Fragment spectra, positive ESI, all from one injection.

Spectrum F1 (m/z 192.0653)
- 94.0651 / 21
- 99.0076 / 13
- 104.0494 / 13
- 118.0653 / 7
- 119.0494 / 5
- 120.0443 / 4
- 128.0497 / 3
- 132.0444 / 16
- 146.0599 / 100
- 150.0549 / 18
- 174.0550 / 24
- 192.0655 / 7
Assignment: Ion formula C10H10NO3+; adduct and structure open. Observed at 85 s.

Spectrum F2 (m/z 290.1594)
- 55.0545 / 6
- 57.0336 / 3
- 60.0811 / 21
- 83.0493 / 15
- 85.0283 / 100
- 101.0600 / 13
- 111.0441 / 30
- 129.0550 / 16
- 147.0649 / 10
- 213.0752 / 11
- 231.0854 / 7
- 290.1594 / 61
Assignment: Main product ions: 111.0441 C6H7O2+, 85.0283 C4H5O2+, 60.0811 C3H10N+. C13H23NO6, seen as [M+H]+: CAR 6:1;O2. Observed at 86 s.

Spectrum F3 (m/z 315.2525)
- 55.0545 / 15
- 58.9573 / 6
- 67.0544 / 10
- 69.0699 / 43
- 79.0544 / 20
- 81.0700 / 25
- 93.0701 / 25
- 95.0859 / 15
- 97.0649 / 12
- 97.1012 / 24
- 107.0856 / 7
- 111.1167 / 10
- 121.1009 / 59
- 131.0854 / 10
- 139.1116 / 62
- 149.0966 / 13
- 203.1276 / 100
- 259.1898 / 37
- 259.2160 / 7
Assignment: Fragment formulas: 203.1276 C10H19O4+, 139.1116 C9H15O+. [M+H]+, C18H34O4, CCCCOC(=O)CCCCCCCCC(=O)OCCCC, Dibutyl sebacate [level 2]. Observed at 88 s.

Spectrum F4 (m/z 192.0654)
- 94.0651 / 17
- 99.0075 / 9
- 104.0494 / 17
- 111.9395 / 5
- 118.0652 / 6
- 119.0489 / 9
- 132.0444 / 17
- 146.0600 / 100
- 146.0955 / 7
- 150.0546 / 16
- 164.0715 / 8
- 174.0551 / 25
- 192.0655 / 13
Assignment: Peaks explained: 174.0551 C10H8NO2+, 150.0546 C8H8NO2+, 146.0600 C9H8NO+, 132.0444 C8H6NO+, 104.0494 C7H6N+, 94.0651 C6H8N+. Ion formula C10H10NO3+; adduct and structure open. Observed at 90 s.

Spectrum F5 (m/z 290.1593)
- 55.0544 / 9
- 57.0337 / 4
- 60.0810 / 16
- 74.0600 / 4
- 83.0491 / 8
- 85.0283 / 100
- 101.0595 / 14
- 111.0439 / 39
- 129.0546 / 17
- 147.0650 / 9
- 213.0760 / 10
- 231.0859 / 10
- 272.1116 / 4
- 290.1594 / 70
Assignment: Characteristic ions: 85.0283 acylcarnitine marker. [M+H]+ of CAR 6:1;O2, C13H23NO6; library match, given at the level the spectrum supports. Observed at 90 s.

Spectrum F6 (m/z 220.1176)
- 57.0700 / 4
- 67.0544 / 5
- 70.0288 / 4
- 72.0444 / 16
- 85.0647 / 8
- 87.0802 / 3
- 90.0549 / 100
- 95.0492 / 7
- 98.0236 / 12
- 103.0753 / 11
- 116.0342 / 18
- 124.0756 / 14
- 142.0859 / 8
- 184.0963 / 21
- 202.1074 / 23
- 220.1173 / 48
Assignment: Fragments: 202.1074 C9H16NO4+, 90.0549 C3H8NO2+. pantothenic acid, C9H17NO5, [M+H]+, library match (level 2). SMILES N(CCC(=O)O)C(=O)C(O)C(C)(C)CO. Observed at 90 s.

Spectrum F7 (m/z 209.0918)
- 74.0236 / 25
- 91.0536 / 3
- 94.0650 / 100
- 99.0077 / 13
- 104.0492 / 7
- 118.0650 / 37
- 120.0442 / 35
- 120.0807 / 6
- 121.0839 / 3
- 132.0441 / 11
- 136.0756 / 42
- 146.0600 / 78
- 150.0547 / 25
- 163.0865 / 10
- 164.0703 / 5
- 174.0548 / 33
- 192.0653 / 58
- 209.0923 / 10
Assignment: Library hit: Kynurenine; C10H12N2O3; [M+H]+; Nc1ccccc1C(=O)CC(N)C(=O)O. Observed at 91 s.

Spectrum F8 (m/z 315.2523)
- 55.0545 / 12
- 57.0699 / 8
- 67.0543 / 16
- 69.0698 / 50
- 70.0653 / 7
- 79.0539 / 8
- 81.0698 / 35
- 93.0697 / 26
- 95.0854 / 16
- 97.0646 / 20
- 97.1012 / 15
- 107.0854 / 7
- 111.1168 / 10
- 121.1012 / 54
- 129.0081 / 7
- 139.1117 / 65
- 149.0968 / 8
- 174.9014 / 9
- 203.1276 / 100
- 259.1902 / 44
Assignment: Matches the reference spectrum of Dibutyl sebacate. Formula C18H34O4, ion [M+H]+, structure CCCCOC(=O)CCCCCCCCC(=O)OCCCC. Observed at 92 s.

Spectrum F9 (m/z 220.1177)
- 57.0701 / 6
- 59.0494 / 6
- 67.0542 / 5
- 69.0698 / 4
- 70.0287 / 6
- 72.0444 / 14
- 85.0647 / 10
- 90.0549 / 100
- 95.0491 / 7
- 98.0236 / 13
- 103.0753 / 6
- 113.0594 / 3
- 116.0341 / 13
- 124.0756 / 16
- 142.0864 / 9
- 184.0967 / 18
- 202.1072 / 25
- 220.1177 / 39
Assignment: pantothenic acid, C9H17NO5, [M+H]+, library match (level 2). SMILES CC(C)(CO)C(O)C(=O)NCCC(=O)O. Observed at 94 s.

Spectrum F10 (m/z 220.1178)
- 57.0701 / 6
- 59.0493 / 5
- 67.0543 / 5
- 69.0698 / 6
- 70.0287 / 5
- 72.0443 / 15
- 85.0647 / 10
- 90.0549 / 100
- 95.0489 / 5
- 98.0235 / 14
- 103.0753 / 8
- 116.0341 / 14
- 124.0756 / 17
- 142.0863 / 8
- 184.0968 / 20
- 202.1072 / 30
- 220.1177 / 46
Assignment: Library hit: pantothenic acid; C9H17NO5; [M+H]+; CC(C)(CO)C(O)C(=O)NCCC(=O)O. Observed at 97 s.

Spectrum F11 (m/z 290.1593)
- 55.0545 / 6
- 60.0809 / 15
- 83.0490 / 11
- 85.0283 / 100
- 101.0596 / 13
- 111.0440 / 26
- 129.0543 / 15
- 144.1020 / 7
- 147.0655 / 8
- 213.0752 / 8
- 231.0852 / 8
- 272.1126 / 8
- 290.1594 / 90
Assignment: Characteristic ions: 85.0283 acylcarnitine marker. CAR 6:1;O2, C13H23NO6, [M+H]+ (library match). Observed at 98 s.

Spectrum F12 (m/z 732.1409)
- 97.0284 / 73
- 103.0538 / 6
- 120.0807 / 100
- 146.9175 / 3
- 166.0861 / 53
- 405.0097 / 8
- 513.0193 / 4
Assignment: Formula C22H38NO22PS ([M+H]+), rings plus double bonds: 5. No structure assigned. Observed at 98 s.

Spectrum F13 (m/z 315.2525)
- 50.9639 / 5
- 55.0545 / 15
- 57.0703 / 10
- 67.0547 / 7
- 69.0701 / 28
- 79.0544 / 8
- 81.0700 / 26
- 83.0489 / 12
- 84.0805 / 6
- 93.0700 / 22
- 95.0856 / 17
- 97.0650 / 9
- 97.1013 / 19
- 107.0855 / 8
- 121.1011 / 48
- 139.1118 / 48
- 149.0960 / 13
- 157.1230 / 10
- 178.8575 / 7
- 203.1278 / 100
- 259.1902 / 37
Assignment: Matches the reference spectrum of Dibutyl sebacate. Formula C18H34O4, ion [M+H]+, structure CCCCOC(=O)CCCCCCCCC(=O)OCCCC. Observed at 99 s.

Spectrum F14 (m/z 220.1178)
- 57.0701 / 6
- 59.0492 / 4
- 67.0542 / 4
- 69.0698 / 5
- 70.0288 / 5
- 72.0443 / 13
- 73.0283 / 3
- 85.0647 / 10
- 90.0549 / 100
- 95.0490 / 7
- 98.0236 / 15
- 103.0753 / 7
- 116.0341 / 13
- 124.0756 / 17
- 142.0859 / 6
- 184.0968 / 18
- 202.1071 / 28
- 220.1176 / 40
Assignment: Main product ions: 202.1071 C9H16NO4+, 184.0968 C9H14NO3+, 124.0756 C7H10NO+, 90.0549 C3H8NO2+. [M+H]+ of pantothenic acid (C9H17NO5); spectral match. CC(C)(CO)C(O)C(=O)NCCC(=O)O. Observed at 101 s.

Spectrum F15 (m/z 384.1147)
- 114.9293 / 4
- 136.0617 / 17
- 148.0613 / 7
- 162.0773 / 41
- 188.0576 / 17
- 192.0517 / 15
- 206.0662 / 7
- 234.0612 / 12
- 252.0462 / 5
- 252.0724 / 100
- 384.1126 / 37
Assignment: [M+H]+ of S-N6-succinyladenosine (C14H17N5O8); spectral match. O=C(O)CC(Nc1ncnc2c1ncn2C1OC(CO)C(O)C1O)C(=O)O. Observed at 104 s.

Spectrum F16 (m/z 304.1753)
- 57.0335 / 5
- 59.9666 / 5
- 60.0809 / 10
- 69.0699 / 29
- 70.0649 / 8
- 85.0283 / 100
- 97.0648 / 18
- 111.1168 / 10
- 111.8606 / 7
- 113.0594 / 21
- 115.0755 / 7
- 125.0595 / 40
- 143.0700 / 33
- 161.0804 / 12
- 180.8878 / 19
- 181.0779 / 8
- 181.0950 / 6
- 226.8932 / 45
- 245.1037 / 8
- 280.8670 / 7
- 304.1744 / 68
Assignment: Fragment formulas: 143.0700 C7H11O3+, 125.0595 C7H9O2+, 113.0594 C6H9O2+, 97.0648 C6H9O+, 85.0283 C4H5O2+, 69.0699 C5H9+. acylcarnitine; CAR 7:1;O2; C14H25NO6; [M+H]+. The places of the oxygens and of any double bond are not determined. Observed at 104 s.

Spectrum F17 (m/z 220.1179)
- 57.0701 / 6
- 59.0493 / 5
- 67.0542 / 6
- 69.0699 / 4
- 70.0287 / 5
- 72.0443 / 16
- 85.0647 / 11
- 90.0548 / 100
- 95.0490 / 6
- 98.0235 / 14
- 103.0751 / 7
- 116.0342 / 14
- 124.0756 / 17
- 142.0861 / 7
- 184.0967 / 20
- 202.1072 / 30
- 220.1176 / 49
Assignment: Level 2: pantothenic acid | C9H17NO5 | [M+H]+ | CC(C)(CO)C(O)C(=O)NCCC(=O)O. Observed at 104 s.

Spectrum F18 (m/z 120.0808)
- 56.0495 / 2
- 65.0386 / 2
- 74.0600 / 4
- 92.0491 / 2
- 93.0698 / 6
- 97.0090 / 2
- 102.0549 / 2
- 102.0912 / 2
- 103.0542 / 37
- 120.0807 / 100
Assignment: Ion formula C8H10N+; adduct and structure open. Observed at 106 s.

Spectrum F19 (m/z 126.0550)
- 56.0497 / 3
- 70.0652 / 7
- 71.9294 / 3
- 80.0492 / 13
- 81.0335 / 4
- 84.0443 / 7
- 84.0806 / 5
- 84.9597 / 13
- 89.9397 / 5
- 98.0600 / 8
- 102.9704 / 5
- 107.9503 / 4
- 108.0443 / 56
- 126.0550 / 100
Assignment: Ion formula C6H8NO2+; adduct and structure open. Observed at 107 s.

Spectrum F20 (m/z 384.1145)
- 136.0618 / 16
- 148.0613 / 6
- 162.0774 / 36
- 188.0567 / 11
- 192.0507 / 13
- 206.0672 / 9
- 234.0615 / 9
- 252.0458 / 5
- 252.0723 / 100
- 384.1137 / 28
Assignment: Losses: C5H8O4 (an anhydropentose) to 252.0723. Marker ions: 136.0618 protonated adenine. Level 2: S-N6-succinyladenosine | C14H17N5O8 | [M+H]+ | O=C(O)CC(Nc1ncnc2c1ncn2C1OC(CO)C(O)C1O)C(=O)O. Observed at 107 s.

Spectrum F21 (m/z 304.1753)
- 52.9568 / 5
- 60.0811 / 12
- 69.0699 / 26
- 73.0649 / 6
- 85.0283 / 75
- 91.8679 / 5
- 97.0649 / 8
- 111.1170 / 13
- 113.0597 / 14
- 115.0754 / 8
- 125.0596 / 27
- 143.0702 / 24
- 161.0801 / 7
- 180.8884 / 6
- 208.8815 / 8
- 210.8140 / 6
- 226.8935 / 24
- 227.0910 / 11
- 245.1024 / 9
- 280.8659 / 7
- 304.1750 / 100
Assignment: Assigned ions: 125.0596 C7H9O2+, 85.0283 C4H5O2+, 69.0699 C5H9+. acylcarnitine; CAR 7:1;O2; C14H25NO6; [M+H]+. Observed at 108 s.

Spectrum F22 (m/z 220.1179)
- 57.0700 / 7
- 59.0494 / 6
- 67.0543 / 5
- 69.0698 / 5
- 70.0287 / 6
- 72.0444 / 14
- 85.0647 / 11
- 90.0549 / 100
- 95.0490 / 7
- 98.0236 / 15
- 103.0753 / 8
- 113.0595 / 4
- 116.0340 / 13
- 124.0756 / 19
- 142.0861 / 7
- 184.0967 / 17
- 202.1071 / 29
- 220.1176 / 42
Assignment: Peaks explained: 202.1071 C9H16NO4+, 184.0967 C9H14NO3+, 124.0756 C7H10NO+, 90.0549 C3H8NO2+. [M+H]+ of pantothenic acid (C9H17NO5); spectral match. CC(C)(CO)C(O)C(=O)NCCC(=O)O. Observed at 108 s.

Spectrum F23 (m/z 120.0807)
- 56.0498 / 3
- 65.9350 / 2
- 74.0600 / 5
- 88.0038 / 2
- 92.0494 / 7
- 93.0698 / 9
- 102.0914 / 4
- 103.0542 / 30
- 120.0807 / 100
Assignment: Ion formula C8H10N+; adduct and structure open. Observed at 110 s.

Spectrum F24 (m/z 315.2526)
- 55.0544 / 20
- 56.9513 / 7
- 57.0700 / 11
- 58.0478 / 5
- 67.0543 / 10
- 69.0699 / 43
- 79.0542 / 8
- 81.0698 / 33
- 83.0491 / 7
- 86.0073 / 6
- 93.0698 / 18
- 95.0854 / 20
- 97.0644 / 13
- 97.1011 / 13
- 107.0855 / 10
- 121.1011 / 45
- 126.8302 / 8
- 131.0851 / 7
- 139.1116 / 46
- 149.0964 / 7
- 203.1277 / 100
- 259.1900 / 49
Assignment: [M+H]+, C18H34O4, CCCCOC(=O)CCCCCCCCC(=O)OCCCC, Dibutyl sebacate [level 2]. Observed at 110 s.

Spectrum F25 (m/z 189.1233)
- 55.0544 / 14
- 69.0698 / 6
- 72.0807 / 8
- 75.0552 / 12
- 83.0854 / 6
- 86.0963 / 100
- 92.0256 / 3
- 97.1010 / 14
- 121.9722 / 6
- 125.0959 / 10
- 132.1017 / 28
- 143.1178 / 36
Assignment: C8H17N2O3+; most likely C8H16N2O3 as [M+H]+. No structure assigned. Observed at 110 s.
Candidates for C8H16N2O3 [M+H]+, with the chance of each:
Gly-Ile, CCC(C)C(NC(=O)CN)C(=O)O, p=0.15
Gly-Leu, CC(C)CC(NC(=O)CN)C(=O)O, p=0.12
something else, p=0.73

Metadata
Sample origin: Mus musculus
Acquired on: Q Exactive
Extract: 70% methanol
Genotype: wild type
Material: liver
Data set: BAAT knockout mouse metabolome
